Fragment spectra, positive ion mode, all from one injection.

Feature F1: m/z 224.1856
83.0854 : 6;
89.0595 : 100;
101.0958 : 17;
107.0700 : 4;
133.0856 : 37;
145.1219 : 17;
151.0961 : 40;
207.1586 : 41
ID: [M+NH4]+ of C10H22O4: Triethylene glycol monobutyl ether, CCCCOCCOCCOCCO. Class: Organooxygen compounds. (p = 0.96). It comes off at 5.2 min.
Fragment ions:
  m/z 83.0854 C6H11+
  m/z 89.0595 C4H9O2+ (piece *CCOCCO)
  m/z 101.0958 C6H13O+ (piece *CCOCCCC)
  m/z 145.1219 C8H17O2+ (piece *CCOCCOCCCC)
  m/z 151.0961 C6H15O4+ (piece *OCCOCCOCCO)
  m/z 207.1586 C10H23O4+ (NH3 lost)
Structure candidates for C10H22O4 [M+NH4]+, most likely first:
  0.96 Triethylene glycol monobutyl ether, CCCCOCCOCCOCCO
  0.04 other

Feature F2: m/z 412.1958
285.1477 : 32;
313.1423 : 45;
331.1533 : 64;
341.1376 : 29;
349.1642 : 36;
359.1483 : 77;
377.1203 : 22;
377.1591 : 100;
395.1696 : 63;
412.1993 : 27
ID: Likely formula C20H26O8 ([M+NH4]+, ion C20H30NO8+). (p = 0.96). It comes off at 5.3 min.
Fragment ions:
  m/z 285.1477 C18H21O3+
  m/z 313.1423 C19H21O4+ (CH9NO4 lost)
  m/z 331.1533 C19H23O5+ (CH7NO3 lost)
  m/z 341.1376 C20H21O5+ (H9NO3 lost)
  m/z 349.1642 C19H25O6+ (CH5NO2 lost)
  m/z 359.1483 C20H23O6+ (2 H2O + NH3 lost)
  m/z 377.1591 C20H25O7+ (H2O + NH3 lost)
  m/z 395.1696 C20H27O8+ (NH3 lost)
  m/z 412.1993 C20H30NO8+ precursor

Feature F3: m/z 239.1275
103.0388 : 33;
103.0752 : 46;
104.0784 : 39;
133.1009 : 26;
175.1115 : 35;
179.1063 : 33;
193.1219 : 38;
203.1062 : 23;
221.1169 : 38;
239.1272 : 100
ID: Composition C13H19O4+; not identified further. (p = 1.00). It comes off at 5.4 min.
Fragment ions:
  m/z 103.0388 C4H7O3+
  m/z 103.0752 C5H11O2+
  m/z 175.1115 C12H15O+ (CH2O2 + H2O lost)
  m/z 179.1063 C11H15O2+ (C2H4O2 lost)
  m/z 193.1219 C12H17O2+ (CH2O2 lost)
  m/z 203.1062 C13H15O2+ (2 H2O lost)
  m/z 221.1169 C13H17O3+ (H2O lost)
  m/z 239.1272 C13H19O4+ precursor

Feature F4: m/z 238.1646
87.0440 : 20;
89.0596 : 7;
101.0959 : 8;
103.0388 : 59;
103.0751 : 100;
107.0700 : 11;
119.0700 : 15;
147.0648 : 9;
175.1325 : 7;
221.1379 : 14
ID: Composition C10H24NO5+; not identified further. Class: Carboxylic acids and derivatives. (p = 0.99). It comes off at 5.5 min.
Fragment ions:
  m/z 87.0440 C4H7O2+
  m/z 89.0596 C4H9O2+
  m/z 101.0959 C6H13O+
  m/z 103.0388 C4H7O3+
  m/z 103.0751 C5H11O2+
  m/z 107.0700 C4H11O3+
  m/z 119.0700 C5H11O3+
  m/z 175.1325 C9H19O3+ (CH5NO2 lost)
  m/z 221.1379 C10H21O5+ (NH3 lost)

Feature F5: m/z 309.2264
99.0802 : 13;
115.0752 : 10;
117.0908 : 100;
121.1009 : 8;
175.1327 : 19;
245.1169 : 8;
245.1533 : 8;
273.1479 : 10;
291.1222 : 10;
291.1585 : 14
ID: Likely formula C15H32O6 ([M+H]+, ion C15H33O6+). (p = 0.98). It comes off at 5.5 min.
Fragment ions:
  m/z 99.0802 C6H11O+
  m/z 115.0752 C6H11O2+
  m/z 117.0908 C6H13O2+
  m/z 175.1327 C9H19O3+

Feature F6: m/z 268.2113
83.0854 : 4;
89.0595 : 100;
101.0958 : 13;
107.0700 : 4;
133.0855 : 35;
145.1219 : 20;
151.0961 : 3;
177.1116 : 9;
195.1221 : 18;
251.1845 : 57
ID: [M+NH4]+ of C12H26O5: Tetraethyleneglycol monobutyl ether, CCCCOCCOCCOCCOCCO. Class: Organooxygen compounds. (p = 0.92). It comes off at 5.6 min.
Fragment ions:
  m/z 83.0854 C6H11+
  m/z 89.0595 C4H9O2+ (piece *CCOCCO)
  m/z 101.0958 C6H13O+ (piece *CCOCCCC)
  m/z 145.1219 C8H17O2+ (piece *CCOCCOCCCC)
  m/z 195.1221 C8H19O5+ (piece *OCCOCCOCCOCCO)
  m/z 251.1845 C12H27O5+ (NH3 lost)
Structure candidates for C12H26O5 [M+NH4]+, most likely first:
  0.92 Tetraethyleneglycol monobutyl ether, CCCCOCCOCCOCCOCCO
  0.08 other

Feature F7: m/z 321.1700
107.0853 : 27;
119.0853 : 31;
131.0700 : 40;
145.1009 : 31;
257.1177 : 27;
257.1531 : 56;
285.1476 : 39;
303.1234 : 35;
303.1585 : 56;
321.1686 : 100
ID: Best ion formula, uncertain: C18H25O5+. (p = 0.84). It comes off at 5.6 min.
Fragment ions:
  m/z 107.0853 C8H11+
  m/z 119.0853 C9H11+
  m/z 131.0700 C6H11O3+
  m/z 257.1177 C16H17O3+ (C2H8O2 lost)
  m/z 257.1531 C17H21O2+ (CH2O2 + H2O lost)
  m/z 285.1476 C18H21O3+ (2 H2O lost)
  m/z 303.1585 C18H23O4+ (H2O lost)
  m/z 321.1686 C18H25O5+ precursor

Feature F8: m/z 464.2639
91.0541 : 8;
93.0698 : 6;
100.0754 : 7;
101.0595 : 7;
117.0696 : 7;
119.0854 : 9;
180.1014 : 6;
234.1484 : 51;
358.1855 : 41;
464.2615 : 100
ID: Composition C25H38NO7+; not identified further. (p = 0.93). It comes off at 5.6 min.
Fragment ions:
  m/z 91.0541 C7H7+
  m/z 93.0698 C7H9+
  m/z 100.0754 C5H10NO+
  m/z 101.0595 C5H9O2+
  m/z 117.0696 C9H9+
  m/z 119.0854 C9H11+
  m/z 180.1014 C10H14NO2+
  m/z 234.1484 C14H20NO2+
  m/z 358.1855 C17H28NO7+
  m/z 464.2615 C25H38NO7+ precursor

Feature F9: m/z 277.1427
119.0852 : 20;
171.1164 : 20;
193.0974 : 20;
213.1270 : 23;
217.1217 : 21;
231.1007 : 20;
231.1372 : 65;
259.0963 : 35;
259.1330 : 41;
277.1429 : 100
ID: Composition C16H21O4+; not identified further. (p = 0.99). It comes off at 5.6 min.
Fragment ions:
  m/z 119.0852 C9H11+
  m/z 171.1164 C13H15+
  m/z 213.1270 C15H17O+ (CH2O2 + H2O lost)
  m/z 217.1217 C14H17O2+ (C2H4O2 lost)
  m/z 231.1007 C14H15O3+ (C2H6O lost)
  m/z 231.1372 C15H19O2+ (CH2O2 lost)
  m/z 259.1330 C16H19O3+ (H2O lost)
  m/z 277.1429 C16H21O4+ precursor

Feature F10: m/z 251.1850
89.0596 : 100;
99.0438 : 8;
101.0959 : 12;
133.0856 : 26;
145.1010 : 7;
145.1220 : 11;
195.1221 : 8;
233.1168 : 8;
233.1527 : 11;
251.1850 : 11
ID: Likely formula C12H26O5 ([M+H]+, ion C12H27O5+). Class: Organooxygen compounds. (p = 0.99). It comes off at 5.6 min.
Fragment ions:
  m/z 89.0596 C4H9O2+
  m/z 99.0438 C5H7O2+
  m/z 101.0959 C6H13O+
  m/z 145.1220 C8H17O2+
  m/z 195.1221 C8H19O5+ (C4H8 lost)
  m/z 251.1850 C12H27O5+ precursor

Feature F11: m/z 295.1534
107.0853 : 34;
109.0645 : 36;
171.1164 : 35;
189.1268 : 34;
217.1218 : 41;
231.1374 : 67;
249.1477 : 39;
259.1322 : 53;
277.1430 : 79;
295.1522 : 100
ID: Likely formula C16H22O5 ([M+H]+, ion C16H23O5+). (p = 0.82). It comes off at 5.7 min.
Fragment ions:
  m/z 107.0853 C8H11+
  m/z 109.0645 C7H9O+
  m/z 171.1164 C13H15+
  m/z 189.1268 C13H17O+
  m/z 217.1218 C14H17O2+ (C2H6O3 lost)
  m/z 231.1374 C15H19O2+ (CH2O2 + H2O lost)
  m/z 249.1477 C15H21O3+ (CH2O2 lost)
  m/z 259.1322 C16H19O3+ (2 H2O lost)
  m/z 277.1430 C16H21O4+ (H2O lost)
  m/z 295.1522 C16H23O5+ precursor
Structure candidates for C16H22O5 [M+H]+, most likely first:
  0.12 CC1=C(C=O)OC2OC3(C)CCC4C(C)CCC1C24OO3
  0.03 CC=C1C(=O)OC2OC3(C)CCC4C(C)CCC1C24OO3
  0.85 other

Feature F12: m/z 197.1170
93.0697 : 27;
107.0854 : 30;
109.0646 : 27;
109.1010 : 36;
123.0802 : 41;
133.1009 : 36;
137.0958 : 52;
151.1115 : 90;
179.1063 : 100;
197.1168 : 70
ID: Composition C11H17O3+; not identified further. (p = 1.00). It comes off at 5.7 min.
Fragment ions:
  m/z 93.0697 C7H9+
  m/z 107.0854 C8H11+ (C3H6O3 lost)
  m/z 109.0646 C7H9O+ (C4H8O2 lost)
  m/z 109.1010 C8H13+ (C3H4O3 lost)
  m/z 123.0802 C8H11O+ (C3H6O2 lost)
  m/z 137.0958 C9H13O+ (C2H4O2 lost)
  m/z 151.1115 C10H15O+ (CH2O2 lost)
  m/z 179.1063 C11H15O2+ (H2O lost)
  m/z 197.1168 C11H17O3+ precursor

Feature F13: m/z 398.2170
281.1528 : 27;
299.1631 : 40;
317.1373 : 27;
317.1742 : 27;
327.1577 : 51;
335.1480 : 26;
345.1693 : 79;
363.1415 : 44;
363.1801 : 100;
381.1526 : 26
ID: Likely formula C20H28O7 ([M+NH4]+, ion C20H32NO7+). (p = 0.99). It comes off at 5.7 min.
Fragment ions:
  m/z 281.1528 C19H21O2+
  m/z 299.1631 C19H23O3+ (CH9NO4 lost)
  m/z 317.1373 C18H21O5+ (C2H11NO2 lost)
  m/z 317.1742 C19H25O4+ (CH7NO3 lost)
  m/z 327.1577 C20H23O4+ (H9NO3 lost)
  m/z 335.1480 C18H23O6+ (C2H9NO lost)
  m/z 345.1693 C20H25O5+ (2 H2O + NH3 lost)
  m/z 363.1801 C20H27O6+ (H2O + NH3 lost)

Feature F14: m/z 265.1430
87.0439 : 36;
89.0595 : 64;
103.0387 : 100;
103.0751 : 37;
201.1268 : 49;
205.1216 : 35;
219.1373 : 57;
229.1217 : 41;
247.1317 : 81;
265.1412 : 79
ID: Unassigned. It comes off at 5.7 min.

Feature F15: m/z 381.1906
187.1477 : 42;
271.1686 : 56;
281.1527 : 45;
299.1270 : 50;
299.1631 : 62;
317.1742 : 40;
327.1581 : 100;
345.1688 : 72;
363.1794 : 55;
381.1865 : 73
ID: No annotation. It comes off at 5.8 min.

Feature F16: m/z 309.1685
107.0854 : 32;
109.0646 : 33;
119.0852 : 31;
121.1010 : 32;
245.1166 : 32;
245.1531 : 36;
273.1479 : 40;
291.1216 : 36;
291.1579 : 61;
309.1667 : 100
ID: Unknown. It comes off at 5.8 min.

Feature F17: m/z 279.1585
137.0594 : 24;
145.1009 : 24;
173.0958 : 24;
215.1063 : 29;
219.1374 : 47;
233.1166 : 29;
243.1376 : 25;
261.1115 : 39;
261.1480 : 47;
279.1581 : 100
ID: Composition C16H23O4+; not identified further. (p = 1.00). It comes off at 5.8 min.
Fragment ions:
  m/z 137.0594 C8H9O2+
  m/z 173.0958 C12H13O+
  m/z 215.1063 C14H15O2+ (C2H8O2 lost)
  m/z 219.1374 C14H19O2+ (C2H4O2 lost)
  m/z 233.1166 C14H17O3+ (C2H6O lost)
  m/z 243.1376 C16H19O2+ (2 H2O lost)
  m/z 261.1480 C16H21O3+ (H2O lost)
  m/z 279.1581 C16H23O4+ precursor

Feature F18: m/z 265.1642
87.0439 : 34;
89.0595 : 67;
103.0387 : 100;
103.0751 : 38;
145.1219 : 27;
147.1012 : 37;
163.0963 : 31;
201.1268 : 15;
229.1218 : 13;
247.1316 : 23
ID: Likely formula C12H24O6 ([M+H]+, ion C12H25O6+). Class: Carboxylic acids and derivatives. (p = 0.99). It comes off at 5.8 min.
Fragment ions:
  m/z 87.0439 C4H7O2+
  m/z 89.0595 C4H9O2+
  m/z 103.0387 C4H7O3+
  m/z 103.0751 C5H11O2+
  m/z 145.1219 C8H17O2+
  m/z 147.1012 C7H15O3+
  m/z 163.0963 C7H15O4+
Structure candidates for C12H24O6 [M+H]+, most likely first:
  0.18 2-[2-[2-(2-butoxyethoxy)ethoxy]ethoxy]acetic acid, CCCCOCCOCCOCCOCC(=O)O
  0.82 other

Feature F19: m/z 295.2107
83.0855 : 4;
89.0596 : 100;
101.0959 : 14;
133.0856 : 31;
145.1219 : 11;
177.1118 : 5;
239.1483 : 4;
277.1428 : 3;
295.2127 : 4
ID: Composition C14H31O6+; not identified further. Class: Organooxygen compounds. (p = 1.00). It comes off at 5.8 min.
Fragment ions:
  m/z 83.0855 C6H11+
  m/z 89.0596 C4H9O2+
  m/z 101.0959 C6H13O+
  m/z 145.1219 C8H17O2+
  m/z 177.1118 C8H17O4+
  m/z 295.2127 C14H31O6+ precursor

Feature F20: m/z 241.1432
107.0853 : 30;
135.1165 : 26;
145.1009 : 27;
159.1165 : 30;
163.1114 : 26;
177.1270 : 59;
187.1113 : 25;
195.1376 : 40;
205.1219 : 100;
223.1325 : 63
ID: Composition C13H21O4+; not identified further. (p = 1.00). It comes off at 5.9 min.
Fragment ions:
  m/z 107.0853 C8H11+
  m/z 135.1165 C10H15+
  m/z 163.1114 C11H15O+ (C2H6O3 lost)
  m/z 177.1270 C12H17O+ (CH2O2 + H2O lost)
  m/z 187.1113 C13H15O+ (3 H2O lost)
  m/z 195.1376 C12H19O2+ (CH2O2 lost)
  m/z 205.1219 C13H17O2+ (2 H2O lost)
  m/z 223.1325 C13H19O3+ (H2O lost)
